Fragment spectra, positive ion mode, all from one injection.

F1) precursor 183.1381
> 20 %:
71.0495 [C4H7O+]	81.0701 [C6H9+]	97.0649 [C6H9O+ loss of C5H10O]	99.0441 [C5H7O2+ loss of C6H12]	99.0805 [C6H11O+ loss of C5H8O]	107.0856 [C8H11+ loss of C3H8O2]	123.0805 [C8H11O+ loss of C3H8O]	123.1168 [C9H15+ loss of C2H4O2]	137.0961 [C9H13O+ loss of C2H6O]	183.1379 [C11H19O2+ precursor]
ID: Ion formula C11H19O2+; adduct and structure open. (p = 1.00). RT = 2.2 min

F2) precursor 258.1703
> 20 %:
85.0286 [C4H5O2+]	199.0966 [C10H15O4+ loss of C3H9N]	258.1703 [C13H24NO4+ precursor]
5–20 %:
60.0813 [C3H10N+]	97.0649 [C6H9O+]	115.0755 [C6H11O2+]
≤ 5 %:
86.0967	120.0809	144.1021
ID: Level 3: CAR 6:1 | C13H23NO4 | [M+H]+. Double-bond position and branching are not determined. RT = 2.3 min

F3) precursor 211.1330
> 20 %:
71.0495 [C4H7O+]	95.0492 [C6H7O+]	99.0441 [C5H7O2+]	109.0649 [C7H9O+]	111.0805 [C7H11O+]	119.0856 [C9H11+ loss of C3H8O3]	147.0805 [C10H11O+ loss of C2H8O2]	151.1119 [C10H15O+ loss of C2H4O2]	165.0912 [C10H13O2+ loss of C2H6O]	193.1221 [C12H17O2+ loss of H2O]
ID: Ion formula C12H19O3+; adduct and structure open. (p = 1.00). RT = 2.3 min

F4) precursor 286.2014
> 20 %:
222.1854 [C14H24NO+ loss of CH2O2 + H2O]	268.1909 [C15H26NO3+ loss of H2O]	286.2015 [C15H28NO4+ precursor]
5–20 %:
114.0550 [C5H8NO2+]	250.1803 [C15H24NO2+ loss of 2 H2O]
≤ 5 %:
70.0655	86.0966	147.1169
ID: Ion formula C15H28NO4+; adduct and structure open. Likely class: Carboxylic acids and derivatives. (p = 1.00). RT = 2.3 min

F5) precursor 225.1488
> 20 %:
71.0495 [C4H7O+]	99.0441 [C5H7O2+]	107.0856 [C8H11+]	109.0649 [C7H9O+]	123.0805 [C8H11O+]	149.0962 [C10H13O+ loss of C3H8O2]	167.1067 [C10H15O2+ loss of C3H6O]	183.1381 [C11H19O2+ loss of C2H2O]	225.1482 [C13H21O3+ precursor]
5–20 %:
121.1012
ID: Ion formula C13H21O3+; adduct and structure open. (p = 1.00). RT = 2.3 min

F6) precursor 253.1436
> 20 %:
119.0857 [C9H11+]	157.1014 [C12H13+ loss of C2H8O4]	161.0963 [C11H13O+ loss of C3H8O3]	171.1170 [C13H15+ loss of CH6O4]	175.1119 [C12H15O+ loss of C2H6O3]	189.1276 [C13H17O+ loss of CH2O2 + H2O]	199.1119 [C14H15O+ loss of 3 H2O]	217.1227 [C14H17O2+ loss of 2 H2O]	235.1330 [C14H19O3+ loss of H2O]	253.1435 [C14H21O4+ precursor]
ID: Ion formula C14H21O4+; adduct and structure open. (p = 1.00). RT = 2.3 min

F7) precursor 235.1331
> 20 %:
119.0856 [C9H11+]	133.1013	149.0963 [C10H13O+ loss of C4H6O2]	157.1013 [C12H13+ loss of C2H6O3]	161.0962 [C11H13O+ loss of C3H6O2]	163.0756 [C10H11O2+ loss of C4H8O]	175.1117 [C12H15O+ loss of C2H4O2]	217.1229 [C14H17O2+ loss of H2O]	217.1583	235.1341 [C14H19O3+ precursor]
ID: Ion formula C14H19O3+; adduct and structure open. (p = 1.00) Co-elutes with F6, which gives this ion as a fragment: possibly formed in the source. RT = 2.4 min

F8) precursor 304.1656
> 20 %:
72.0811 [C4H10N+]	132.0809 [C9H10N+]	144.0809 [C10H10N+]	159.0918 [C10H11N2+]	170.0602 [C11H8NO+]	188.0707 [C11H10NO2+]	205.0974 [C11H13N2O2+ loss of C5H9NO]	287.1393 [C16H19N2O3+ loss of NH3]
5–20 %:
130.0652 [C9H8N+]	304.1653 [C16H22N3O3+ precursor]
ID: Level 3: C16H21N3O3 | [M+H]+ | Val-trp or isomer | CC(C)C(N)C(=O)NC(Cc1c[nH]c2ccccc12)C(=O)O. Class: Organic acids and derivatives > Carboxylic acids and derivatives. RT = 2.4 min

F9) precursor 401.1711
> 20 %:
203.0815 [C11H11N2O2+]	401.1711 [C21H25N2O6+ precursor]
5–20 %:
130.0652 [C9H8N+]	160.0758 [C10H10NO+]	221.1048 [C12H15NO3+•]	383.1609 [C21H23N2O5+ loss of H2O]
≤ 5 %:
70.0655 [C4H8N+]	72.0811 [C4H10N+]	158.0602 [C10H8NO+]	185.0709 [C11H9N2O+]
ID: Likely formula C21H24N2O6 ([M+H]+, ion C21H25N2O6+). (p = 0.78). RT = 2.4 min

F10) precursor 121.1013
> 20 %:
93.0700 [C7H9+ loss of C2H4]	105.0700 [C8H9+ loss of CH4]	121.1012
5–20 %:
79.0545 [C6H7+ loss of C3H6]	91.0543 [C7H7+ loss of C2H6]	95.0492	103.0542	119.0856
≤ 5 %:
105.0455	106.0777
ID: Ion formula C9H13+; adduct and structure open. Likely class: Benzene and substituted derivatives. (p = 1.00). RT = 2.4 min

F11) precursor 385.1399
> 20 %:
319.1080 [C19H15N2O3+ loss of CH6O3]	325.1186 [C18H17N2O4+ loss of C2H4O2]	385.1395 [C20H21N2O6+ precursor]
5–20 %:
160.0759 [C10H10NO+]	182.0839 [C12H10N2+•]	187.0867 [C11H11N2O+]	335.1391	349.1181 [C20H17N2O4+ loss of 2 H2O]	367.1280 [C20H19N2O5+ loss of H2O]	367.1662
ID: Likely formula C20H20N2O6 ([M+H]+, ion C20H21N2O6+). (p = 0.85). RT = 2.4 min

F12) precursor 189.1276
> 20 %:
156.0935 [C12H12+•]	171.1169 [C13H15+ loss of H2O]	189.1274 [C13H17O+ precursor]
5–20 %:
105.0700 [C8H9+ loss of C5H8O]	119.0856 [C9H11+ loss of C4H6O]	133.1012	145.1012	147.1169	159.1169 [C12H15+ loss of CH2O]	161.0962 [C11H13O+ loss of C2H4]
ID: Ion formula C13H17O+; adduct and structure open. (p = 1.00). RT = 2.4 min

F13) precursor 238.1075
> 20 %:
56.0500 [C3H6N+]	74.0604 [C3H8NO+]	91.0543 [C7H7+ benzyl/tropylium]	102.0551 [C4H8NO2+]	120.0656 [C4H10NO3+ (piece *NC(C(=O)O)C(C)O)]
5–20 %:
220.0970 [C12H14NO3+ loss of H2O]
≤ 5 %:
84.0445 [C4H6NO+]	174.0912 [C11H12NO+ loss of CH2O2 + H2O]	192.1011 [C11H14NO2+ loss of CH2O2]	238.1098 [C12H16NO4+ precursor]
ID: [M+H]+ of C12H15NO4; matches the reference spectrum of C(C(=O)NC(C(=O)O)C(C)O)c1ccccc1. A positional isomer or stereoisomer could give the same spectrum. RT = 2.4 min

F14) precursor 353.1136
> 20 %:
353.1139 [C19H17N2O5+ precursor]
5–20 %:
223.0868 [C14H11N2O+]	251.1181 [C16H15N2O+]	291.1129 [C18H15N2O2+ loss of CH2O3]	307.1081 [C18H15N2O3+ loss of CH2O2]	309.1236 [C18H17N2O3+ loss of CO2]
≤ 5 %:
182.0835 [C12H10N2+•]	206.0839 [C14H10N2+•]	235.1234 [C16H15N2+]	263.1175 [C17H15N2O+ loss of C2H2O4]
ID: Likely formula C19H16N2O5 ([M+H]+, ion C19H17N2O5+). (p = 0.94). RT = 2.4 min

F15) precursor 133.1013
> 20 %:
105.0700 [C8H9+ loss of C2H4]	133.1013
5–20 %:
91.0543 [C7H7+ loss of C3H6]
≤ 5 %:
79.0545 [C6H7+ loss of C4H6]	93.0700 [C7H9+ loss of C3H4]	103.0544	115.0543	117.0700	118.0778	131.0856
ID: Ion formula C10H13+; adduct and structure open. Likely class: Benzene and substituted derivatives. (p = 1.00). RT = 2.4 min

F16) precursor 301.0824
> 20 %:
142.1228	273.0872 [C14H13N2O4+ loss of CO]	283.0719 [C15H11N2O4+ loss of H2O]	301.0822 [C15H13N2O5+ precursor]
5–20 %:
116.0707	155.0705	181.0760 [C12H9N2+]	211.0870 [C13H11N2O+ loss of C2H2O4]	255.0766 [C14H11N2O3+ loss of CH2O2]	283.1067
ID: Likely formula C15H12N2O5 ([M+H]+, ion C15H13N2O5+). (p = 0.91). RT = 2.5 min.
Chance of each structure for C15H12N2O5 [M+H]+: O=C(O)CCc1nc(C(=O)O)cc2c1[nH]c1ccc(O)cc12 (in silico) (8%); O=C(O)c1cc2c([nH]c3ccccc32)c(CC(O)C(=O)O)n1 (in silico) (8%); something else (84%)

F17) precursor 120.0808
> 20 %:
103.0543 [C8H7+ loss of NH3]	120.0809
5–20 %:
56.0500 [C3H6N+ loss of C5H4]	74.0604	92.0496 [C6H6N+ loss of C2H4]	93.0700 [C7H9+ loss of HCN]
≤ 5 %:
65.0390 [C5H5+ loss of C3H5N]	91.0543 [C7H7+ loss of CH3N]	92.0577	102.0550
ID: Ion formula C8H10N+; adduct and structure open. Possibly formed in the source. (p = 1.00). RT = 2.5 min

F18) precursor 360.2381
> 20 %:
342.2281 [C18H32NO5+ loss of H2O]	360.2386 [C18H34NO6+ precursor]
5–20 %:
60.0449 [C2H6NO+]	70.0655 [C4H8N+]	72.0811 [C4H10N+]	132.0657 [C5H10NO3+]	132.1020 [C6H14NO2+]	201.1234	276.1963 [C17H26NO2+ loss of CH8O4]	282.2067 [C16H28NO3+ loss of C2H6O3]
ID: Best ion formula, uncertain: C18H34NO6+. (p = 0.79). RT = 2.5 min.
Chance of each structure for C18H33NO6 [M+H]+: OCC1NC(C(O)CCCCC2CCCC3(CCCO3)O2)C(O)C1O (14%); something else (86%)

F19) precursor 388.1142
> 20 %:
211.0867 [C13H11N2O+]	239.0818 [C14H11N2O2+]	241.0611 [C13H9N2O3+]	265.0610 [C15H9N2O3+]	283.0716 [C15H11N2O4+]
5–20 %:
221.0712 [C14H9N2O+]	237.0660 [C14H9N2O2+]	352.0933 [C18H14N3O5+ loss of 2 H2O]	370.1038 [C18H16N3O6+ loss of H2O]	388.1140 [C18H18N3O7+ precursor]
ID: Likely formula C18H17N3O7 ([M+H]+, ion C18H18N3O7+). (p = 0.99). RT = 2.5 min.
Chance of each structure for C18H17N3O7 [M+H]+: O=C(CC(O)c1nc(C(=O)O)cc2c1[nH]c1ccccc12)NC(CO)C(=O)O (in silico) (14%); something else (86%)

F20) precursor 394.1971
> 20 %:
72.0811 [C4H10N+]	120.0809 [C8H10N+]	219.1495 [C13H19N2O+]
5–20 %:
86.0966 [C5H12N+]	148.0607 [C5H10NO4+]	166.0863 [C9H12NO2+]	183.1130 [C9H15N2O2+]	201.1234 [C9H17N2O3+]	247.1445 [C14H19N2O2+]	295.1286 [C14H19N2O5+ loss of C5H9NO]
ID: Likely formula C19H27N3O6 ([M+H]+, ion C19H28N3O6+). (p = 0.96). RT = 2.5 min.
Chance of each structure for C19H27N3O6 [M+H]+: Phe-Val-Glu, CC(C)C(NC(=O)C(N)Cc1ccccc1)C(=O)NC(CCC(=O)O)C(=O)O (23%); Val-Phe-Glu, CC(C)C(N)C(=O)NC(Cc1ccccc1)C(=O)NC(CCC(=O)O)C(=O)O (5%); something else (72%)

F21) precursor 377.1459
> 20 %:
243.0879 [C12H11N4O2+ (piece *n1c2nc(=O)[nH]c(=O)c-2nc2cc(C)c(C)cc21)]	377.1459 [C17H21N4O6+ precursor]
5–20 %:
57.0340 [C3H5O+]	69.0339 [C4H5O+]	99.0442 [C5H7O2+]	172.0871 [C10H10N3+]	216.0770 [C11H10N3O2+]	359.1353 [C17H19N4O5+ loss of H2O]
≤ 5 %:
71.0495 [C4H7O+]	200.0818 [C11H10N3O+]
ID: [M+H]+ of Riboflavin (C17H20N4O6); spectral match. n1c2n(CC(O)C(O)C(O)CO)c3cc(C)c(C)cc3nc-2c(=O)[nH]c1=O A positional isomer or stereoisomer could give the same spectrum. Compound class: Organoheterocyclic compounds / Pteridines and derivatives. RT = 2.5 min

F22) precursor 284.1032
> 20 %:
249.0661 [C15H9N2O2+ loss of H2O + NH3]	267.0767 [C15H11N2O3+ loss of NH3]
5–20 %:
239.0818 [C14H11N2O2+ loss of CH3NO]	248.0819 [C15H10N3O+ loss of 2 H2O]	266.0920 [C15H12N3O2+ loss of H2O]	284.1026 [C15H14N3O3+ precursor]
≤ 5 %:
193.0762	205.0765	221.0714	266.0642
ID: Likely formula C15H13N3O3 ([M+H]+, ion C15H14N3O3+). (p = 0.71). RT = 2.5 min

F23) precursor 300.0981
> 20 %:
239.0817 [C14H11N2O2+ loss of CH3NO2]	241.0609 [C13H9N2O3+ loss of C2H5NO]	265.0610 [C15H9N2O3+ loss of H2O + NH3]	283.0716 [C15H11N2O4+ loss of NH3]	300.0981 [C15H14N3O4+ precursor]
5–20 %:
211.0867 [C13H11N2O+ loss of C2H3NO3]	221.0710 [C14H9N2O+ loss of CH5NO3]	237.0661 [C14H9N2O2+ loss of CH5NO2]	264.0770 [C15H10N3O2+ loss of 2 H2O]	282.0876 [C15H12N3O3+ loss of H2O]
ID: Likely formula C15H13N3O4 ([M+H]+, ion C15H14N3O4+). Likely class: Harmala alkaloids. (p = 0.97). RT = 2.6 min.
Chance of each structure for C15H13N3O4 [M+H]+: NC(=O)CC(O)c1nc(C(=O)O)cc2c1[nH]c1ccccc12 (in silico) (21%); something else (79%)

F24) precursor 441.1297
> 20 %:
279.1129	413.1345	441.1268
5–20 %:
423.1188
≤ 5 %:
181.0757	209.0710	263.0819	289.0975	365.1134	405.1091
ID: No confident match or formula. RT = 2.6 min

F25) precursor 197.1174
> 20 %:
107.0856 [C8H11+ loss of C3H6O3]	133.1013	179.1068 [C11H15O2+ loss of H2O]	197.1178 [C11H17O3+ precursor]
5–20 %:
105.0700 [C8H9+ loss of C3H8O3]	109.1013 [C8H13+ loss of C3H4O3]	135.1169	137.0962 [C9H13O+ loss of C2H4O2]	151.1119 [C10H15O+ loss of CH2O2]	161.0962 [C11H13O+ loss of 2 H2O]
ID: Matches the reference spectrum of Loliolide. Formula C11H16O3, ion [M+H]+, structure CC1(C)CC(O)CC2(C)OC(=O)C=C12. Compound class: Benzofurans. RT = 2.6 min

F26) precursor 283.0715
> 20 %:
211.0868 [C13H11N2O+ loss of C2O3]	213.0660 [C12H9N2O2+ loss of C3H2O2]	221.0712 [C14H9N2O+ loss of CH2O3]	237.0661 [C14H9N2O2+ loss of CH2O2]	239.0819 [C14H11N2O2+ loss of CO2]	241.0610 [C13H9N2O3+ loss of C2H2O]	255.0767 [C14H11N2O3+ loss of CO]	265.0610 [C15H9N2O3+ loss of H2O]	265.1414	283.0715 [C15H11N2O4+ precursor]
ID: Ion formula C15H11N2O4+; adduct and structure open. (p = 0.99). RT = 2.6 min

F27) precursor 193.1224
> 20 %:
91.0543 [C7H7+]	105.0700 [C8H9+ loss of C4H8O2]	119.0856 [C9H11+ loss of C3H6O2]	133.1012	135.0805 [C9H11O+ loss of C3H6O]	147.0805 [C10H11O+ loss of C2H6O]	147.1169	175.1118 [C12H15O+ loss of H2O]	193.1224 [C12H17O2+ precursor]
5–20 %:
175.0391
ID: Ion formula C12H17O2+; adduct and structure open. (p = 1.00). RT = 2.6 min

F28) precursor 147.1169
> 20 %:
91.0543 [C7H7+ loss of C4H8]	105.0700 [C8H9+ loss of C3H6]	119.0856 [C9H11+ loss of C2H4]	147.1169
5–20 %:
117.0699 [C9H9+ loss of C2H6]
≤ 5 %:
55.0548 [C4H7+ loss of C7H8]	79.0545	93.0699	107.0856	145.1012
ID: Ion formula C11H15+; adduct and structure open. (p = 1.00). RT = 2.6 min

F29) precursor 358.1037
> 20 %:
239.0817 [C14H11N2O2+]	241.0610 [C13H9N2O3+]	265.0610 [C15H9N2O3+ loss of C2H7NO3]	283.0716 [C15H11N2O4+ loss of C2H5NO2]
5–20 %:
211.0867 [C13H11N2O+]	213.0659 [C12H9N2O2+]	221.0712 [C14H9N2O+]	237.0661 [C14H9N2O2+]	358.1038 [C17H16N3O6+ precursor]
≤ 5 %:
340.0931
ID: Likely formula C17H15N3O6 ([M+H]+, ion C17H16N3O6+). (p = 0.98). RT = 2.6 min.
Chance of each structure for C17H15N3O6 [M+H]+: O=C(O)CNC(=O)CC(O)c1nc(C(=O)O)cc2c1[nH]c1ccccc12 (in silico) (17%); something else (83%)

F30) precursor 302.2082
> 20 %:
86.0966 [C5H12N+]
5–20 %:
69.0703 [C5H9+]	132.1020 [C6H14NO2+]	143.1177 [C7H15N2O+]	171.1130 [C8H15N2O2+]	189.1235 [C8H17N2O3+]
ID: Likely formula C14H27N3O4 ([M+H]+, ion C14H28N3O4+). (p = 0.98). RT = 2.7 min.
Chance of each structure for C14H27N3O4 [M+H]+: CC(C)CC(N)C(=O)NCC(=O)NC(CC(C)C)C(=O)O (13%); Leu-Gly-Ile, CCC(C)C(NC(=O)CNC(=O)C(N)CC(C)C)C(=O)O (8%); Ile-Gly-Leu, CCC(C)C(N)C(=O)NCC(=O)NC(CC(C)C)C(=O)O (7%); Ile-Gly-Ile, CCC(C)C(N)C(=O)NCC(=O)NC(C(=O)O)C(C)CC (5%); something else (67%)

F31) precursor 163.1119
> 20 %:
93.0700 [C7H9+ loss of C4H6O]	107.0856 [C8H11+ loss of C3H4O]	121.1012	135.0806 [C9H11O+ loss of C2H4]	135.1169	145.1013	163.1119 [C11H15O+ precursor]
5–20 %:
79.0545 [C6H7+ loss of C5H8O]	105.0700 [C8H9+ loss of C3H6O]	119.0856 [C9H11+ loss of C2H4O]
ID: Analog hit: 3-(2-methylpropyl)-3a,4,5,6-tetrahydro-2-benzofuran-1(3h)-one | CC(C)CC1OC(=O)C2=CCCCC21 | [M+H-H2O]+ | delta -14.0157 | -CH2. That gives C11H15O+. Treat the relationship as a lead only. RT = 2.7 min

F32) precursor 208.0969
> 20 %:
90.0551 [C3H8NO2+]	91.0543 [C7H7+]	96.0889	123.0805 [C8H11O+ loss of C3H3NO2]	124.0839	150.0996	162.1360	190.1310
5–20 %:
95.0856 [C7H11+]	148.1202
ID: Likely formula C11H13NO3 ([M+H]+, ion C11H14NO3+). (p = 0.98). RT = 2.7 min.
Chance of each structure for C11H13NO3 [M+H]+: phenylacetylalanine, CC(NC(=O)Cc1ccccc1)C(=O)O (35%); something else (65%)

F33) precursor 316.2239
> 20 %:
86.0966 [C5H12N+]	157.1338 [C8H17N2O+]	185.1286 [C9H17N2O2+]
5–20 %:
132.1020 [C6H14NO2+]	203.1392 [C9H19N2O3+]
≤ 5 %:
69.0703	132.0654	157.0766	159.0922	298.2027
ID: Likely formula C15H29N3O4 ([M+H]+, ion C15H30N3O4+). (p = 0.98). RT = 2.7 min.
Chance of each structure for C15H29N3O4 [M+H]+: Ala-Ile-Ile, CCC(C)C(NC(=O)C(NC(=O)C(C)N)C(C)CC)C(=O)O (8%); Ala-Ile-Leu, CCC(C)C(NC(=O)C(C)N)C(=O)NC(CC(C)C)C(=O)O (6%); Ala-Leu-Ile, CCC(C)C(NC(=O)C(CC(C)C)NC(=O)C(C)N)C(=O)O (5%); Ala-Leu-Leu, CC(C)CC(NC(=O)C(CC(C)C)NC(=O)C(C)N)C(=O)O (3%); something else (78%)

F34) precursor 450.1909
> 20 %:
99.0554 [C4H7N2O+]	130.0500 [C5H8NO3+]	145.0609 [C5H9N2O3+]	177.0329	195.0435	199.0714 [C8H11N2O4+]
5–20 %:
127.0502 [C5H7N2O2+]	178.0169 [C5H8NO4S+]	274.1035 [C10H16N3O6+]	306.0757 [C10H16N3O6S+]
ID: Likely formula C18H31N3O8S ([M+H]+, ion C18H32N3O8S+). Likely class: Carboxylic acids and derivatives. (p = 0.97). RT = 2.7 min

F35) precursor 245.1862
> 20 %:
72.0811 [C4H10N+]	86.0966 [C5H12N+]	146.1176 [C7H16NO2+ loss of C5H9NO]
5–20 %:
55.0548 [C4H7+]
≤ 5 %:
185.1649	245.1861 [C12H25N2O3+ precursor]
ID: Likely formula C12H24N2O3 ([M+H]+, ion C12H25N2O3+). Likely class: Carboxylic acids and derivatives. (p = 1.00). RT = 2.7 min

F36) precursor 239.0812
> 20 %:
193.0760 [C13H9N2+ loss of CH2O2]	211.0868 [C13H11N2O+ loss of CO]	221.0710 [C14H9N2O+ loss of H2O]	239.0816 [C14H11N2O2+ precursor]
5–20 %:
81.0701	111.0805	179.0595 [C12H7N2+ loss of C2H4O2]	184.0757 [C12H10NO+ loss of C2HNO]	197.0708 [C12H9N2O+ loss of C2H2O]	221.1171
ID: Best ion formula, uncertain: C14H11N2O2+. (p = 0.86). RT = 2.7 min

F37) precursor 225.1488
> 20 %:
95.0856 [C7H11+]	107.0856 [C8H11+]	119.0856 [C9H11+]	121.1013	123.0805 [C8H11O+]	125.0962 [C8H13O+]	161.1326 [C12H17+ loss of CH2O2 + H2O]	179.1431 [C12H19O+ loss of CH2O2]	207.1382 [C13H19O2+ loss of H2O]	225.1480 [C13H21O3+ precursor]
ID: Likely formula C13H20O3 ([M+H]+, ion C13H21O3+). (p = 0.80). RT = 2.7 min

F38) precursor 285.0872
> 20 %:
257.0922 [C14H13N2O3+ loss of CO]	267.0766 [C15H11N2O3+ loss of H2O]	285.0871 [C15H13N2O4+ precursor]
5–20 %:
193.0761 [C13H9N2+ loss of C2H4O4]	221.0712 [C14H9N2O+ loss of CH2O2 + H2O]	239.0817 [C14H11N2O2+ loss of CH2O2]	249.0660 [C15H9N2O2+ loss of 2 H2O]
≤ 5 %:
179.0602	195.0915
ID: Likely formula C15H12N2O4 ([M+H]+, ion C15H13N2O4+). (p = 0.98). RT = 2.7 min.
Chance of each structure for C15H12N2O4 [M+H]+: 1-(2-carboxyethyl)-3-carboxy-beta-carboline, O=C(O)CCc1nc(C(=O)O)cc2c1[nH]c1ccccc12 (48%); something else (52%)

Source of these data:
Source given for the study: environmental samples
Instrument: Q Exactive
Method: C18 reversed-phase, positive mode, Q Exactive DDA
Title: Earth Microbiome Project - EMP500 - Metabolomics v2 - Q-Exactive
